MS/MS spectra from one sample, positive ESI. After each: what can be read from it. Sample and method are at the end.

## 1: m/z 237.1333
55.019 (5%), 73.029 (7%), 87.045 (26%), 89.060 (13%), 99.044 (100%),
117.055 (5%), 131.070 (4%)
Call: Ion C10H21O6+, likely [M+H]+ of C10H20O6; structure open. Class: Carboxylic acids and derivatives. RT 155 s.
Peaks:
  55.019 = C3H3O+
  73.029 = C3H5O2+
  87.045 = C4H7O2+
  89.060 = C4H9O2+
  99.044 = C5H7O2+
  117.055 = C5H9O3+
  131.070 = C6H11O3+
Ranked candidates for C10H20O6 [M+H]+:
  methyl 3-[2-[2-(2-hydroxyethoxy)ethoxy]ethoxy]propanoate, COC(=O)CCOCCOCCOCCO: 0.07
  COCCOC(=O)CCOCCOCCO (in silico): 0.04
  something else: 0.89

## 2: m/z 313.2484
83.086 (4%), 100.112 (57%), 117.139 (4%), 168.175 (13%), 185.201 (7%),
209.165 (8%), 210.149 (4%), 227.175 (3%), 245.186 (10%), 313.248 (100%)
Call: Ion C17H33N2O3+, likely [M+H]+ of C17H32N2O3; structure open. Class: Fatty Acyls. RT 157 s.
Peaks:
  83.086 = C6H11+
  100.112 = C6H14N+
  117.139 = C6H17N2+
  168.175 = C11H22N+
  185.201 = C11H25N2+
  209.165 = C12H21N2O+
  210.149 = C12H20NO2+
  227.175 = C12H23N2O2+
  245.186 = C12H25N2O3+
  313.248 = C17H33N2O3+ precursor
Ranked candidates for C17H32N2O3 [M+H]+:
  O=C(O)CCCCC(=O)NCCCCCCNC1CCCC1 (in silico): 0.17
  something else: 0.83

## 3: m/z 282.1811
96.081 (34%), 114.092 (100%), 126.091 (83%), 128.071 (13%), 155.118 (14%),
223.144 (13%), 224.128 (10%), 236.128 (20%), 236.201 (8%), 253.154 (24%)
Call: Best ion formula, uncertain: C14H24N3O3+. RT 160 s.
Peaks:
  96.081 = C6H10N+
  114.092 = C6H12NO+
  126.091 = C7H12NO+
  128.071 = C6H10NO2+
  155.118 = C8H15N2O+
  223.144 = C12H19N2O2+
  224.128 = C12H18NO3+
  236.128 = C13H18NO3+

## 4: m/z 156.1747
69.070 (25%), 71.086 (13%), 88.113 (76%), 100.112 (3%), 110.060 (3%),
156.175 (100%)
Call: Composition C10H22N+; not identified further. Class: Organonitrogen compounds. RT 164 s.
Peaks:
  69.070 = C5H9+
  71.086 = C5H11+
  88.113 = C5H14N+
  100.112 = C6H14N+
  156.175 = C10H22N+ precursor

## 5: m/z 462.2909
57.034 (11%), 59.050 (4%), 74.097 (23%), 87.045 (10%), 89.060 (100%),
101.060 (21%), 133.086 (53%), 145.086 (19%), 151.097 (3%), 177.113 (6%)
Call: Composition C19H44NO11+; not identified further. Class: Glycerolipids. RT 171 s.
Peaks:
  57.034 = C3H5O+
  87.045 = C4H7O2+
  89.060 = C4H9O2+
  101.060 = C5H9O2+
  133.086 = C6H13O3+
  145.086 = C7H13O3+
  177.113 = C8H17O4+

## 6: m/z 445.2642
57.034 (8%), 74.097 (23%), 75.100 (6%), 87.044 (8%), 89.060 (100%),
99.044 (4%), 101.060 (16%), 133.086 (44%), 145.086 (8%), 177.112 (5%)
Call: Ion C19H41O11+, likely [M+H]+ of C19H40O11; structure open. Class: Glycerolipids. RT 173 s.
Peaks:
  57.034 = C3H5O+
  87.044 = C4H7O2+
  89.060 = C4H9O2+
  101.060 = C5H9O2+
  133.086 = C6H13O3+
  145.086 = C7H13O3+
  177.112 = C8H17O4+

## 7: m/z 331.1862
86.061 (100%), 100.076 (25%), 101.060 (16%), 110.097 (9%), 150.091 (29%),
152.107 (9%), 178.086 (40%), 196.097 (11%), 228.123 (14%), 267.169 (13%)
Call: Ion C15H27N2O6+, likely [M+H]+ of C15H26N2O6; structure open. Class: Carboxylic acids and derivatives. RT 173 s.
Peaks:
  86.061 = C4H8NO+
  100.076 = C5H10NO+
  101.060 = C5H9O2+
  110.097 = C7H12N+
  150.091 = C9H12NO+
  152.107 = C9H14NO+
  178.086 = C10H12NO2+
  196.097 = C10H14NO3+

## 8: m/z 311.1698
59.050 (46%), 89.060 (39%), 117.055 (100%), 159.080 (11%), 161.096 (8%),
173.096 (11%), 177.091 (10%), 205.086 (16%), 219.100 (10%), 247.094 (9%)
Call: Ion C13H27O8+, likely [M+H]+ of C13H26O8; structure open. RT 179 s.
Peaks:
  59.050 = C3H7O+
  89.060 = C4H9O2+
  117.055 = C5H9O3+
  159.080 = C11H11O+
  161.096 = C11H13O+
  177.091 = C11H13O2+
Ranked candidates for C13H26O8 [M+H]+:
  COC(=O)COCCOCCOCCOCCOCCO: 0.15
  something else: 0.85

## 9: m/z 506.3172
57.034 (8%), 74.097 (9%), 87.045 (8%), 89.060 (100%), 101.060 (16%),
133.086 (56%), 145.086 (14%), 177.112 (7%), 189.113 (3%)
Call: Ion C21H48NO12+, likely [M+NH4]+ of C21H44O12; structure open. RT 185 s.
Peaks:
  57.034 = C3H5O+
  87.045 = C4H7O2+
  89.060 = C4H9O2+
  101.060 = C5H9O2+
  133.086 = C6H13O3+
  145.086 = C7H13O3+
  177.112 = C8H17O4+
Ranked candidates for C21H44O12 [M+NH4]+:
  OCCOCCOCCOCCOCCOCC(O)COCCOCCOCCOCCO (in silico): 0.06
  OCCOCCOCCOCCOCCOCCOCC(O)COCCOCCOCCO (in silico): 0.06
  something else: 0.88

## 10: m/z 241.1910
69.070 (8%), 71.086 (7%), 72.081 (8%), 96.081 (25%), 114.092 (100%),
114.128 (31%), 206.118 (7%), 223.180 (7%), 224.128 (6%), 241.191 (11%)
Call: Best ion formula, uncertain: C13H25N2O2+. RT 189 s.
Peaks:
  69.070 = C5H9+
  71.086 = C5H11+
  72.081 = C4H10N+
  96.081 = C6H10N+
  114.092 = C6H12NO+
  114.128 = C7H16N+
  223.180 = C13H23N2O+
  241.191 = C13H25N2O2+ precursor

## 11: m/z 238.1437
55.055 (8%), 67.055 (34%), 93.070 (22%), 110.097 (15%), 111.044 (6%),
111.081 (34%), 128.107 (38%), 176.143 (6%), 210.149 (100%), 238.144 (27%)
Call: Composition C13H20NO3+; not identified further. RT 190 s.
Peaks:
  55.055 = C4H7+
  67.055 = C5H7+
  93.070 = C7H9+
  110.097 = C7H12N+
  111.044 = C6H7O2+
  111.081 = C7H11O+
  128.107 = C7H14NO+
  176.143 = C12H18N+
  210.149 = C12H20NO2+
  238.144 = C13H20NO3+ precursor

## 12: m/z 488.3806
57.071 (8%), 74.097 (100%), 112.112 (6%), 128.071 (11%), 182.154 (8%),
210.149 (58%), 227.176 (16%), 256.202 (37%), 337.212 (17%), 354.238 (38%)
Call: Composition C24H50N5O5+; not identified further. Another ion of the same compound would help confirm this. RT 190 s.
Peaks:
  57.071 = C4H9+
  74.097 = C4H12N+
  112.112 = C7H14N+
  128.071 = C6H10NO2+
  182.154 = C11H20NO+
  210.149 = C12H20NO2+
  227.176 = C12H23N2O2+

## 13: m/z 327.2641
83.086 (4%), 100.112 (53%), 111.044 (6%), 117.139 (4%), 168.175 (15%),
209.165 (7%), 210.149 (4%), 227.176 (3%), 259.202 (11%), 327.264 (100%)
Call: Ion C18H35N2O3+, likely [M+H]+ of C18H34N2O3; structure open. RT 203 s.
Peaks:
  83.086 = C6H11+
  100.112 = C6H14N+
  111.044 = C6H7O2+
  117.139 = C6H17N2+
  168.175 = C11H22N+
  209.165 = C12H21N2O+
  210.149 = C12H20NO2+
  227.176 = C12H23N2O2+
  259.202 = C13H27N2O3+
  327.264 = C18H35N2O3+ precursor

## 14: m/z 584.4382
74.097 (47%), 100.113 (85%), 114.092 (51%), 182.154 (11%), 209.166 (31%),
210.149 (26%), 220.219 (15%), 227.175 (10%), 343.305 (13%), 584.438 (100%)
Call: Ion C30H58N5O6+, likely [M+H]+ of C30H57N5O6; structure open. Class: Fatty Acyls. RT 206 s.
Peaks:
  74.097 = C4H12N+
  100.113 = C6H14N+
  114.092 = C6H12NO+
  182.154 = C11H20NO+
  209.166 = C12H21N2O+
  210.149 = C12H20NO2+
  584.438 = C30H58N5O6+ precursor

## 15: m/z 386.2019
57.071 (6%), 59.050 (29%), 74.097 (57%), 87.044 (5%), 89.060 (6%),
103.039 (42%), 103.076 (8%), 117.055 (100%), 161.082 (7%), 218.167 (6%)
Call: Composition C15H32NO10+; not identified further. Class: Carboxylic acids and derivatives. RT 207 s.
Peaks:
  57.071 = C4H9+
  59.050 = C3H7O+
  87.044 = C4H7O2+
  89.060 = C4H9O2+
  103.039 = C4H7O3+
  103.076 = C5H11O2+
  117.055 = C5H9O3+
  161.082 = C7H13O4+

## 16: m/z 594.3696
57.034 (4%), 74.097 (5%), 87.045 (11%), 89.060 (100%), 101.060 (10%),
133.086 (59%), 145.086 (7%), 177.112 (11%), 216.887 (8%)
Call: Ion C25H56NO14+, likely [M+NH4]+ of C25H52O14; structure open. Class: Glycerolipids. RT 209 s.
Peaks:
  57.034 = C3H5O+
  87.045 = C4H7O2+
  89.060 = C4H9O2+
  101.060 = C5H9O2+
  133.086 = C6H13O3+
  145.086 = C7H13O3+
  177.112 = C8H17O4+
Ranked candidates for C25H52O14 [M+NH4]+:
  OCCOCCOCCOCCOCCOCCOCC(O)COCCOCCOCCOCCOCCO (in silico): 0.07
  OCCOCCOCCOCCOCCOCCOCCOCCOCCOCCOCCOCC(O)CO (in silico): 0.05
  COC(O)COCCOCCOCCOCCOCCOCCOCCOCCOCCOCCOCCO: 0.04
  OCCOCCOCCOCCOCCOCCOCCOCC(O)COCCOCCOCCOCCO (in silico): 0.03
  something else: 0.81

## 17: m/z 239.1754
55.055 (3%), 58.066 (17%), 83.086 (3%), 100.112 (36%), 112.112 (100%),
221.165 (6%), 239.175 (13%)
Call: Composition C13H23N2O2+; not identified further. RT 214 s.
Peaks:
  58.066 = C3H8N+
  100.112 = C6H14N+
  112.112 = C7H14N+
  221.165 = C13H21N2O+
  239.175 = C13H23N2O2+ precursor

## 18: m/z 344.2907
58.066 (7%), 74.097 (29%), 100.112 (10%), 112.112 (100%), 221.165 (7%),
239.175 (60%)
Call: Composition C18H38N3O3+; not identified further. Another ion of the same compound would help confirm this. RT 214 s.
Peaks:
  58.066 = C3H8N+
  74.097 = C4H12N+
  100.112 = C6H14N+
  112.112 = C7H14N+

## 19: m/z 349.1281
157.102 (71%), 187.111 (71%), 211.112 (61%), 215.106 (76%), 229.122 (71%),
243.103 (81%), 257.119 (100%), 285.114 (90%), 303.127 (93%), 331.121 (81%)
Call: Ion C18H21O7+, likely [M+H]+ of C18H20O7; structure open. RT 217 s.
Peaks:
  157.102 = C12H13+
  187.111 = C13H15O+
  211.112 = C15H15O+
  215.106 = C14H15O2+
  229.122 = C15H17O2+
  257.119 = C16H17O3+
  285.114 = C17H17O4+

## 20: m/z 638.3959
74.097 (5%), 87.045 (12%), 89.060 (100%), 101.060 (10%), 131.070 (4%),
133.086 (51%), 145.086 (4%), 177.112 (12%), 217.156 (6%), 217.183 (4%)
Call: Ion C27H60NO15+, likely [M+NH4]+ of C27H56O15; structure open. Class: Glycerolipids. RT 220 s.
Peaks:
  87.045 = C4H7O2+
  89.060 = C4H9O2+
  101.060 = C5H9O2+
  133.086 = C6H13O3+
  177.112 = C8H17O4+
Ranked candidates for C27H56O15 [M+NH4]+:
  OCCOCCOCCOCCOCCOCCOCCOCCOCCOCCOCCOCOCCOCCO: 0.11
  OCCOCCOCCOCCOCCOCCOCC(O)COCCOCCOCCOCCOCCOCCO (in silico): 0.10
  something else: 0.79

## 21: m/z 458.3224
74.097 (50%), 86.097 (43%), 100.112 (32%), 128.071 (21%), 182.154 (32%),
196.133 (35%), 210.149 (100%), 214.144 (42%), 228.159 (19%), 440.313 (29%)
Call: Ion C23H44N3O6+, likely [M+H]+ of C23H43N3O6; structure open. RT 239 s.
Peaks:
  74.097 = C4H12N+
  86.097 = C5H12N+
  100.112 = C6H14N+
  128.071 = C6H10NO2+
  182.154 = C11H20NO+
  196.133 = C11H18NO2+
  210.149 = C12H20NO2+
  214.144 = C11H20NO3+
  228.159 = C12H22NO3+
  440.313 = C23H42N3O5+

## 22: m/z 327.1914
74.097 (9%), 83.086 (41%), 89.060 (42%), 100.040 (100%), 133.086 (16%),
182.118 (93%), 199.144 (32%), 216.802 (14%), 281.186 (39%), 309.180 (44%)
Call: Composition C16H27N2O5+; not identified further. RT 242 s.
Peaks:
  74.097 = C4H12N+
  83.086 = C6H11+
  89.060 = C4H9O2+
  100.040 = C4H6NO2+
  133.086 = C6H13O3+
  182.118 = C10H16NO2+
  199.144 = C10H19N2O2+

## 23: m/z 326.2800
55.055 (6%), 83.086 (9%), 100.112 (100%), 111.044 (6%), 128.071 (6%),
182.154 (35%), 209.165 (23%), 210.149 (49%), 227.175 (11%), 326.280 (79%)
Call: Ion C18H36N3O2+, likely [M+H]+ of C18H35N3O2; structure open. RT 245 s.
Peaks:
  55.055 = C4H7+
  83.086 = C6H11+
  100.112 = C6H14N+
  111.044 = C6H7O2+
  128.071 = C6H10NO2+
  182.154 = C11H20NO+
  209.165 = C12H21N2O+
  210.149 = C12H20NO2+
  227.175 = C12H23N2O2+
  326.280 = C18H36N3O2+ precursor
Ranked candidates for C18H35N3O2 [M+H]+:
  C=CCCCCNC(=O)CCCCC(=O)NCCCCCCN (in silico): 0.13
  something else: 0.87

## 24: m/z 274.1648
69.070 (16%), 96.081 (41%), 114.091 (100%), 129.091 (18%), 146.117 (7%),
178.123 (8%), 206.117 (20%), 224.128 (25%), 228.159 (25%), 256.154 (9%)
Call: Composition C13H24NO5+; not identified further. Class: Fatty Acyls. RT 250 s.
Peaks:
  69.070 = C5H9+
  96.081 = C6H10N+
  114.091 = C6H12NO+
  129.091 = C7H13O2+
  146.117 = C7H16NO2+
  178.123 = C11H16NO+
  206.117 = C12H16NO2+
  224.128 = C12H18NO3+
  228.159 = C12H22NO3+

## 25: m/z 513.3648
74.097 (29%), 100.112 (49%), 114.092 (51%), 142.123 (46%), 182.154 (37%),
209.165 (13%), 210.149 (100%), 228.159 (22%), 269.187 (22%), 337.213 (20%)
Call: Ion C26H49N4O6+, likely [M+H]+ of C26H48N4O6; structure open. Class: Fatty Acyls. RT 266 s.
Peaks:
  74.097 = C4H12N+
  100.112 = C6H14N+
  114.092 = C6H12NO+
  142.123 = C8H16NO+
  182.154 = C11H20NO+
  209.165 = C12H21N2O+
  210.149 = C12H20NO2+
  269.187 = C14H25N2O3+
  337.213 = C18H29N2O4+

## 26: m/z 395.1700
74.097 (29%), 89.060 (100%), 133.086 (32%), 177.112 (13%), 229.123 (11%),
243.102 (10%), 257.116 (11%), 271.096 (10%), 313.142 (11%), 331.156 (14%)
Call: Ion C20H27O8+, likely [M+H]+ of C20H26O8; structure open. RT 266 s.
Peaks:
  89.060 = C4H9O2+
  133.086 = C6H13O3+
  177.112 = C8H17O4+
  229.123 = C15H17O2+
  243.102 = C15H15O3+
  331.156 = C19H23O5+

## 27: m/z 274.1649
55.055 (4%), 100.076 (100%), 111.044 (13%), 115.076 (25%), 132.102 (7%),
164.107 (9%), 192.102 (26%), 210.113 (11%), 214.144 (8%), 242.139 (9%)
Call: Composition C13H24NO5+; not identified further. Class: Fatty Acyls. RT 281 s.
Peaks:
  55.055 = C4H7+
  100.076 = C5H10NO+
  111.044 = C6H7O2+
  115.076 = C6H11O2+
  132.102 = C6H14NO2+
  164.107 = C10H14NO+
  192.102 = C11H14NO2+
  210.113 = C11H16NO3+
  214.144 = C11H20NO3+
  242.139 = C12H20NO4+

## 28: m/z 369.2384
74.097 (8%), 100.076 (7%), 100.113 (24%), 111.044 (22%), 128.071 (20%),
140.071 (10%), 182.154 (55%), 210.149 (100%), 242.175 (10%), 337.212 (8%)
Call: Composition C19H33N2O5+; not identified further. RT 285 s.
Peaks:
  74.097 = C4H12N+
  100.076 = C5H10NO+
  100.113 = C6H14N+
  111.044 = C6H7O2+
  128.071 = C6H10NO2+
  140.071 = C7H10NO2+
  182.154 = C11H20NO+
  210.149 = C12H20NO2+
  242.175 = C13H24NO3+

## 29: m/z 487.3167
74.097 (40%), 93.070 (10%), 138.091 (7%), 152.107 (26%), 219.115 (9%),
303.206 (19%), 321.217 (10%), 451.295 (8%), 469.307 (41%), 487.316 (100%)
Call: Composition C28H43N2O5+; not identified further. RT 304 s.
Peaks:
  74.097 = C4H12N+
  93.070 = C7H9+
  138.091 = C8H12NO+
  152.107 = C9H14NO+
  321.217 = C18H29N2O3+
  469.307 = C28H41N2O4+
  487.316 = C28H43N2O5+ precursor

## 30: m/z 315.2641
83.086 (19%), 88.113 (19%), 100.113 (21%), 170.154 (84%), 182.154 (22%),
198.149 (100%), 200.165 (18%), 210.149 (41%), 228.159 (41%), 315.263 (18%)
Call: Ion C17H35N2O3+, likely [M+H]+ of C17H34N2O3; structure open. RT 326 s.
Peaks:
  83.086 = C6H11+
  88.113 = C5H14N+
  100.113 = C6H14N+
  170.154 = C10H20NO+
  182.154 = C11H20NO+
  198.149 = C11H20NO2+
  200.165 = C11H22NO2+
  228.159 = C12H22NO3+
  315.263 = C17H35N2O3+ precursor

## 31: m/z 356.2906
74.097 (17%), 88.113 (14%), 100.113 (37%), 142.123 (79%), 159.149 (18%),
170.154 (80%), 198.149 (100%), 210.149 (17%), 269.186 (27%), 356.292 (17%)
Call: Ion C19H38N3O3+, likely [M+H]+ of C19H37N3O3; structure open. RT 326 s.
Peaks:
  74.097 = C4H12N+
  88.113 = C5H14N+
  100.113 = C6H14N+
  142.123 = C8H16NO+
  159.149 = C8H19N2O+
  170.154 = C10H20NO+
  198.149 = C11H20NO2+
  210.149 = C12H20NO2+
  269.186 = C14H25N2O3+
  356.292 = C19H38N3O3+ precursor

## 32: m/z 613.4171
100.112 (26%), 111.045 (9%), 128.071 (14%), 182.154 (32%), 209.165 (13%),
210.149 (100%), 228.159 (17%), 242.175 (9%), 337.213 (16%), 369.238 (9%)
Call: Ion C31H57N4O8+, likely [M+H]+ of C31H56N4O8; structure open. Class: Fatty Acyls. RT 328 s.
Peaks:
  100.112 = C6H14N+
  111.045 = C6H7O2+
  128.071 = C6H10NO2+
  182.154 = C11H20NO+
  209.165 = C12H21N2O+
  210.149 = C12H20NO2+
  228.159 = C12H22NO3+
  242.175 = C13H24NO3+
  337.213 = C18H29N2O4+

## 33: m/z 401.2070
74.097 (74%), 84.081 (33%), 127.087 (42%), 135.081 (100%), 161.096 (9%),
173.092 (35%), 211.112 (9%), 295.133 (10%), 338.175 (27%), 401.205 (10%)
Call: Ion C22H29N2O5+, likely [M+H]+ of C22H28N2O5; structure open. RT 335 s.
Peaks:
  74.097 = C4H12N+
  84.081 = C5H10N+
  127.087 = C6H11N2O+
  135.081 = C9H11O+
  161.096 = C11H13O+
  173.092 = C7H13N2O3+
  211.112 = C15H15O+
  295.133 = C19H19O3+
  338.175 = C21H24NO3+
  401.205 = C22H29N2O5+ precursor
Ranked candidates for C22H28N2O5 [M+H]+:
  CC(C)(c1ccc(O)cc1)c1ccc(OC(=O)NCCCCC(N)C(=O)O)cc1 (in silico): 0.21
  something else: 0.79

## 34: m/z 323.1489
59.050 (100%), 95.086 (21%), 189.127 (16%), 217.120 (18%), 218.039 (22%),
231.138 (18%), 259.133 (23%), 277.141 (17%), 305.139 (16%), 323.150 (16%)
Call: Ion C17H23O6+, likely [M+H]+ of C17H22O6; structure open. RT 342 s.
Peaks:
  59.050 = C3H7O+
  95.086 = C7H11+
  189.127 = C13H17O+
  259.133 = C16H19O3+
  305.139 = C17H21O5+
  323.150 = C17H23O6+ precursor

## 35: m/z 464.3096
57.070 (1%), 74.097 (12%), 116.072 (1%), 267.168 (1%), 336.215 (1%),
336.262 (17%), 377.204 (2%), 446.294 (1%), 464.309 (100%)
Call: Ion C23H43N3NaO5+, likely [M+Na]+ of C23H43N3O5; structure open. Another ion of the same compound would help confirm this. RT 347 s.
Peaks:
  57.070 = C4H9+
  74.097 = C4H12N+
  336.262 = C17H35N3NaO2+
  464.309 = C23H43N3NaO5+ precursor

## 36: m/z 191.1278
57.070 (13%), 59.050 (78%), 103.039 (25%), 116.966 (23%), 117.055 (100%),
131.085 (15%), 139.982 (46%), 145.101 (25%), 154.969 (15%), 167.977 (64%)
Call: Ion C9H19O4+, likely [M+H]+ of C9H18O4; structure open. RT 360 s.
Peaks:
  57.070 = C4H9+
  59.050 = C3H7O+
  103.039 = C4H7O3+
  117.055 = C5H9O3+

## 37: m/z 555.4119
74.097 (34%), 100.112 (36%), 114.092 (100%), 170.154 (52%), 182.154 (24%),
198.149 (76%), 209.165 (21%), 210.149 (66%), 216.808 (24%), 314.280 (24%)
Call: Ion C29H55N4O6+, likely [M+H]+ of C29H54N4O6; structure open. Class: Fatty Acyls. RT 362 s.
Peaks:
  74.097 = C4H12N+
  100.112 = C6H14N+
  114.092 = C6H12NO+
  170.154 = C10H20NO+
  182.154 = C11H20NO+
  198.149 = C11H20NO2+
  209.165 = C12H21N2O+
  210.149 = C12H20NO2+

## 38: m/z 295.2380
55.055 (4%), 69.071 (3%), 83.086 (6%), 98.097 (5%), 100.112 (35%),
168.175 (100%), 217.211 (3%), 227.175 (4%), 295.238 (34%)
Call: Composition C17H31N2O2+; not identified further. RT 363 s.
Peaks:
  55.055 = C4H7+
  83.086 = C6H11+
  98.097 = C6H12N+
  100.112 = C6H14N+
  168.175 = C11H22N+
  227.175 = C12H23N2O2+
  295.238 = C17H31N2O2+ precursor

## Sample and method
Source given for the study: environmental samples
Instrument: Q Exactive HF
Preparation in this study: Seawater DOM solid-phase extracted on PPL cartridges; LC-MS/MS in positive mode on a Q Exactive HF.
Material: seawater dissolved organic matter
Setting: incubation experiment E3
Extract: PPL solid-phase extraction
Method: LC-MS/MS positive mode, Q Exactive HF
Data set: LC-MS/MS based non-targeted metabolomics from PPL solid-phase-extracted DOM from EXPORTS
